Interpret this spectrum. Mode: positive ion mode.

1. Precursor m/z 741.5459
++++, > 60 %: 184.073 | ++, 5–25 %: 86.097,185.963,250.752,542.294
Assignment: No annotation. tR 12.7 min.

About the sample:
Sample origin: Mus musculus
MS platform: Q Exactive
This injection: material: whole brain; method: reverse phase LC, Q Exactive, positive mode; extract: chloroform lipid extract, 3x diluted; genotype: wild type
Study: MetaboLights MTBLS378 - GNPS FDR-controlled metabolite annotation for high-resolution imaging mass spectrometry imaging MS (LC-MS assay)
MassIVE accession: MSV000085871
